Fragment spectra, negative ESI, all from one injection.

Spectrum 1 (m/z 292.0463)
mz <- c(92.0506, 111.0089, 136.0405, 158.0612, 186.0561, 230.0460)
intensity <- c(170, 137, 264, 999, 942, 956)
ann <- c("C6H6N- loss of C7H4O7", "C5H3O3- loss of C8H7NO4", "C7H6NO2- loss of C6H4O5", "C10H8NO- loss of C3H2O6", "C11H8NO2- loss of C2H2O5", "C12H8NO4- loss of CH2O3")
Annotation: The ion is C13H10NO7-. Estimated probability 0.99.

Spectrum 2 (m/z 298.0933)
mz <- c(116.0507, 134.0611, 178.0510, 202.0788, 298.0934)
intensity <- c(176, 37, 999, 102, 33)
ann <- c("C8H6N- loss of C5H10O7", NA, "C9H8NO3- loss of C4H8O4", NA, "C13H16NO7- precursor")
Annotation: The ion is C13H16NO7-. Estimated probability 0.93.
Chance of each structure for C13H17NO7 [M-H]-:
  N-(4-carboxyphenyl)hexopyranosylamine, O=C(O)c1ccc(NC2OC(CO)C(O)C(O)C2O)cc1: 8%
  O=C(O)c1ccccc1NC1OC(CO)C(O)C(O)C1O: 4%
  not listed: 88%

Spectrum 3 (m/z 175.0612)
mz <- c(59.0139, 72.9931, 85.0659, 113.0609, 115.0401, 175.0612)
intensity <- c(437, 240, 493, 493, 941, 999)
ann <- c("C2H3O2- loss of C5H8O3", "C2HO3- loss of C5H10O2", "C5H9O- loss of C2H2O4", "C6H9O2- loss of CH2O3", "C5H7O3- loss of C2H4O2", "C7H11O5- precursor")
Annotation: The ion is C7H11O5-. Estimated probability 1.00.

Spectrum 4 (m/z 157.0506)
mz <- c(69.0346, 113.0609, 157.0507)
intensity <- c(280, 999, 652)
ann <- c("C4H5O- loss of C3H4O3", "C6H9O2- loss of CO2", "C7H9O4- precursor")
Annotation: C7H9O4-; most likely C7H10O4 as [M-H]-. No structure assigned. Estimated probability 0.99.
Chance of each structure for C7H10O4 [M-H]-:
  4,5-dimethyl-2-oxooxolane-3-carboxylic acid, CC1OC(=O)C(C(=O)O)C1C: 10%
  2,3-dimethyl-5-oxooxolane-3-carboxylic acid, CC1OC(=O)CC1(C)C(=O)O: 5%
  2,4-dimethyl-5-oxotetrahydrofuran-3-carboxylic acid, CC1OC(=O)C(C)C1C(=O)O: 5%
  3,5-dimethyl-2-oxooxolane-3-carboxylic acid, CC1CC(C)(C(=O)O)C(=O)O1: 3%
  not listed: 77%

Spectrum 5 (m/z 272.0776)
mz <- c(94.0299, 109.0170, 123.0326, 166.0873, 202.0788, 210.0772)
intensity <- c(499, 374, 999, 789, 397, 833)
ann <- c("C5H4NO- loss of C6H10O6", "C5H3NO2-•", "C6H5NO2-•", "C9H12NO2- loss of C2H2O5", NA, "C10H12NO4- loss of CH2O3")
Annotation: C11H14NO7-; most likely C11H15NO7 as [M-H]-. No structure assigned. Class: Carboxylic acids and derivatives. Estimated probability 0.88.

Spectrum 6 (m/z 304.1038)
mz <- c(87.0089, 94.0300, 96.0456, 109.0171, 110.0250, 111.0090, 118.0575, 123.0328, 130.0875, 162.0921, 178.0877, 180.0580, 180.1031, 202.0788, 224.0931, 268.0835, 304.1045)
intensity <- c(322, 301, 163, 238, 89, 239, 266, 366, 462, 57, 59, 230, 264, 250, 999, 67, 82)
ann <- c("C3H3O3-", "C5H4NO-", "C5H6NO-", "C5H3NO2-•", "C5H4NO2- loss of C7H14O6", "C5H3O3- loss of C7H15NO5", NA, "C6H5NO2-•", "C6H12NO2- loss of C6H6O6", "C10H12NO- loss of C2H6O7", "C10H12NO2- loss of C2H6O6", NA, "C10H14NO2- loss of C2H4O6", NA, "C11H14NO4- loss of CH4O4", "C12H14NO6- loss of 2 H2O", "C12H18NO8- precursor")
Annotation: The ion is C12H18NO8-. Estimated probability 1.00.

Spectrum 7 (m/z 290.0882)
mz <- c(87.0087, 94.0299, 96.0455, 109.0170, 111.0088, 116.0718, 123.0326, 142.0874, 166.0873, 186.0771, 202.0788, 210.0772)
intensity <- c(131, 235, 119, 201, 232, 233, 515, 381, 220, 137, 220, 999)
ann <- c("C3H3O3-", "C5H4NO- loss of C6H12O7", "C5H6NO- loss of C6H10O7", "C5H3NO2-•", "C5H3O3- loss of C6H13NO5", "C5H10NO2- loss of C6H6O6", "C6H5NO2-•", "C7H12NO2- loss of C4H4O6", "C9H12NO2- loss of C2H4O6", "C8H12NO4- loss of C3H4O4", NA, "C10H12NO4- loss of CH4O4")
Annotation: C11H16NO8-; most likely C11H17NO8 as [M-H]-. No structure assigned. Estimated probability 0.99.
Chance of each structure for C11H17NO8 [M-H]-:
  CC(C)C(NC(=O)C(O)(CC(=O)O)CC(=O)O)C(=O)O (in silico): 11%
  CC(C)C(NC(=O)CC(O)(CC(=O)O)C(=O)O)C(=O)O (in silico): 9%
  not listed: 80%

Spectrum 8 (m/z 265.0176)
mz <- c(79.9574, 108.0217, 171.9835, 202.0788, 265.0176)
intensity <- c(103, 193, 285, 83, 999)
ann <- c(NA, "C6H4O2-•", "C6H4O4S-•", NA, "C12H9O5S- precursor")
Annotation: C12H9O5S-; most likely C12H10O5S as [M-H]-. No structure assigned. Estimated probability 1.00.
Chance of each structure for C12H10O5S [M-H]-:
  4-(4-hydroxyphenoxy)benzenesulfonic acid, O=S(=O)(O)c1ccc(Oc2ccc(O)cc2)cc1: 48%
  4-(2-hydroxyphenoxy)benzenesulfonic acid, O=S(=O)(O)c1ccc(Oc2ccccc2O)cc1: 4%
  not listed: 48%

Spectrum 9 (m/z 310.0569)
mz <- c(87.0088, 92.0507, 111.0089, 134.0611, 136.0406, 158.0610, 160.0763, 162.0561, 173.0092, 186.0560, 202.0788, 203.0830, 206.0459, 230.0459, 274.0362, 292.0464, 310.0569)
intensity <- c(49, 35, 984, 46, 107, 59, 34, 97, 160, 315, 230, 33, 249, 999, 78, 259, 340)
ann <- c("C3H3O3-", NA, "C5H3O3- loss of C8H9NO5", "C8H8NO- loss of C5H4O7", "C7H6NO2- loss of C6H6O6", "C10H8NO- loss of C3H4O7", NA, "C9H8NO2- loss of C4H4O6", "C6H5O6- loss of C7H7NO2", "C11H8NO2- loss of C2H4O6", NA, NA, "C10H8NO4- loss of C3H4O4", "C12H8NO4- loss of CH4O4", "C13H8NO6- loss of 2 H2O", "C13H10NO7- loss of H2O", "C13H12NO8- precursor")
Annotation: C13H12NO8-; most likely C13H13NO8 as [M-H]-. No structure assigned. Estimated probability 1.00.
Chance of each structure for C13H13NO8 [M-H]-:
  O=C(O)CC(O)(CC(=O)Nc1ccccc1C(=O)O)C(=O)O (in silico): 20%
  not listed: 80%

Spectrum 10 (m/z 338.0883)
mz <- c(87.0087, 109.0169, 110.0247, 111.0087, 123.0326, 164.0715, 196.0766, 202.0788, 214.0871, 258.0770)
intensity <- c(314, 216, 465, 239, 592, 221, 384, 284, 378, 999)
ann <- c("C3H3O3-", "C5H3NO2-•", "C5H4NO2-", "C5H3O3-", "C6H5NO2-•", "C9H10NO2- loss of C6H6O6", "C13H10NO- loss of C2H6O7", NA, "C13H12NO2- loss of C2H4O6", "C14H12NO4- loss of CH4O4")
Annotation: C15H16NO8-; most likely C15H17NO8 as [M-H]-. No structure assigned. Estimated probability 1.00.
Chance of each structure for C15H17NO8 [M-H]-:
  O=C(O)CC(O)(CC(=O)NC(Cc1ccccc1)C(=O)O)C(=O)O: 30%
  O=C(O)CC(O)(CC(=O)O)C(=O)NC(Cc1ccccc1)C(=O)O: 30%
  not listed: 40%

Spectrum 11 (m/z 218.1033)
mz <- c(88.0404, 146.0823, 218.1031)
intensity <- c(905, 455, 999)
ann <- c("C3H6NO2- loss of C6H10O3", "C6H12NO3- loss of C3H4O2", "C9H16NO5- precursor")
Annotation: pantothenic acid, CC(C)(CO)C(O)C(=O)NCCC(=O)O; C9H17NO5, [M-H]-. No standard was run. Estimated probability 0.97.
Chance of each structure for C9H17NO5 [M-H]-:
  pantothenic acid, CC(C)(CO)C(O)C(=O)NCCC(=O)O: 97%
  not listed: 3%

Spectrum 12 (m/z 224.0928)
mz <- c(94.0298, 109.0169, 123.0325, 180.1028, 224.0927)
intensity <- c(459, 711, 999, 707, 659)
ann <- c("C5H4NO- loss of C6H10O3", "C5H3NO2-•", "C6H5NO2-•", "C10H14NO2- loss of CO2", "C11H14NO4- precursor")
Annotation: C11H14NO4-; most likely C11H15NO4 as [M-H]-. No structure assigned. Estimated probability 1.00.

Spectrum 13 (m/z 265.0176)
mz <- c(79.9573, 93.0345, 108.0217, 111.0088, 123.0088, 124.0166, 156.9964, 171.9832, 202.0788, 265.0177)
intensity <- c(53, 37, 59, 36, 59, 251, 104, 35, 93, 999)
ann <- c(NA, "C6H5O- loss of C6H4O4S", "C6H4O2-•", "C5H3O3- loss of C7H6O2S", NA, "C6H4O3-•", "C6H5O3S- loss of C6H4O2", "C6H4O4S-•", NA, "C12H9O5S- precursor")
Annotation: C12H9O5S-; most likely C12H10O5S as [M-H]-. No structure assigned. Estimated probability 1.00.
Chance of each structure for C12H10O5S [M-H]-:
  4-(4-hydroxyphenyl)sulfonylbenzene-1,2-diol, O=S(=O)(c1ccc(O)cc1)c1ccc(O)c(O)c1 (in silico): 14%
  O=S(=O)(c1cccc(O)c1)c1ccc(O)c(O)c1 (in silico): 5%
  not listed: 81%

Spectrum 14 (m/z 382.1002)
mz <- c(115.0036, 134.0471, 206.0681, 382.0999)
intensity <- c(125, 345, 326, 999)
ann <- c("C4H3O4-", "C5H4N5- deprotonated adenine", "C8H8N5O2- loss of C6H8O6", "C14H16N5O8- precursor")
Annotation: S-N6-succinyladenosine, O=C(O)CC(Nc1ncnc2c1ncn2C1OC(CO)C(O)C1O)C(=O)O; C14H17N5O8, [M-H]-. No standard was run. Estimated probability 0.92.
Chance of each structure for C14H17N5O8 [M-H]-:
  S-N6-succinyladenosine, O=C(O)CC(Nc1ncnc2c1ncn2C1OC(CO)C(O)C1O)C(=O)O: 92%
  not listed: 8%

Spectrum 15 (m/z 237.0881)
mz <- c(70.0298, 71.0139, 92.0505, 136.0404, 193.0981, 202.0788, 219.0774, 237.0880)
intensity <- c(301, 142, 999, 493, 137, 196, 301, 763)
ann <- c("C3H4NO- loss of C8H9NO3", "C3H3O2- loss of C8H10N2O2", "C6H6N- loss of C5H7NO4", "C7H6NO2- loss of C4H7NO2", "C10H13N2O2- loss of CO2", NA, "C11H11N2O3- loss of H2O", "C11H13N2O4- precursor")
Annotation: C11H13N2O4-; most likely C11H14N2O4 as [M-H]-. No structure assigned. Estimated probability 0.98.

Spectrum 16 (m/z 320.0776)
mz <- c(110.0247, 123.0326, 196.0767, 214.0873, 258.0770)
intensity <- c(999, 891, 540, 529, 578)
ann <- c("C5H4NO2-", "C6H5NO2-•", "C13H10NO- loss of C2H4O6", "C13H12NO2- loss of C2H2O5", "C14H12NO4- loss of CH2O3")
Annotation: The ion is C15H14NO7-. Estimated probability 0.97.

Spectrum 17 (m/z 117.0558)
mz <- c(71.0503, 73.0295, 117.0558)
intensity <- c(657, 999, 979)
ann <- c("C4H7O- loss of CH2O2", "C3H5O2- loss of C2H4O", "C5H9O3- precursor")
Annotation: The ion is C5H9O3-. Estimated probability 1.00.

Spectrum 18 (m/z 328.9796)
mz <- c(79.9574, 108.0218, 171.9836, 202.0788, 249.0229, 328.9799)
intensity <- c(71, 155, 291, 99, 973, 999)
ann <- c(NA, "C6H4O2-•", "C6H4O4S-•", NA, "C12H9O4S- loss of SO3", "C12H9O7S2- precursor")
Annotation: C12H9O7S2-; most likely C12H10O7S2 as [M-H]-. No structure assigned. Estimated probability 0.99.
Chance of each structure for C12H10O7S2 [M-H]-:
  4-(4-sulfophenoxy)benzenesulfonic acid, O=S(=O)(O)c1ccc(Oc2ccc(S(=O)(=O)O)cc2)cc1: 46%
  not listed: 54%

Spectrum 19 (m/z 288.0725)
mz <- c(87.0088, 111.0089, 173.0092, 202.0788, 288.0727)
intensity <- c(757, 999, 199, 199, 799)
ann <- c("C3H3O3-", "C5H3O3- loss of C6H11NO5", "C6H5O6- loss of C5H9NO2", NA, "C11H14NO8- precursor")
Annotation: C11H14NO8-; most likely C11H15NO8 as [M-H]-. No structure assigned. Estimated probability 0.99.
Chance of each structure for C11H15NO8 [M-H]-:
  O=C(O)CC(O)(CC(=O)N1CCCC1C(=O)O)C(=O)O (in silico): 5%
  O=C(O)CC(O)(CC(=O)OC(=O)C1CCCN1)C(=O)O (in silico): 4%
  C=CC(=O)NCCOC(=O)CC(O)(CC(=O)O)C(=O)O (in silico): 3%
  not listed: 88%

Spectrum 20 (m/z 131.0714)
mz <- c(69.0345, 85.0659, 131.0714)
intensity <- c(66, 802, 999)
ann <- c("C4H5O- loss of C2H6O2", "C5H9O- loss of CH2O2", "C6H11O3- precursor")
Annotation: The ion is C6H11O3-. Estimated probability 1.00.

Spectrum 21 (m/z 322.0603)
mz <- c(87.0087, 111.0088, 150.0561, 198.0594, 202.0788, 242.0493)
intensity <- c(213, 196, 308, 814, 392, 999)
ann <- c("C3H3O3-", "C5H3O3-", "C8H8NO2- loss of C3H8O6S", "C9H12NO2S- loss of C2H4O6", NA, "C10H12NO4S- loss of CH4O4")
Annotation: C11H16NO8S-; most likely C11H17NO8S as [M-H]-. No structure assigned. Estimated probability 0.99.
Chance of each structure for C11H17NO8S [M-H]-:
  CSCCC(NC(=O)C(O)(CC(=O)O)CC(=O)O)C(=O)O: 36%
  CSCCC(NC(=O)CC(O)(CC(=O)O)C(=O)O)C(=O)O: 17%
  not listed: 47%

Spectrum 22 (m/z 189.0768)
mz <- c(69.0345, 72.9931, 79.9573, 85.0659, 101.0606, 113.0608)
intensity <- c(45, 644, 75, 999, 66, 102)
ann <- c("C4H5O- loss of C4H8O4", "C2HO3- loss of C6H12O2", NA, "C5H9O- loss of C3H4O4", "C5H9O2- loss of C3H4O3", "C6H9O2- loss of C2H4O3")
Annotation: The ion is C8H13O5-. Estimated probability 1.00.
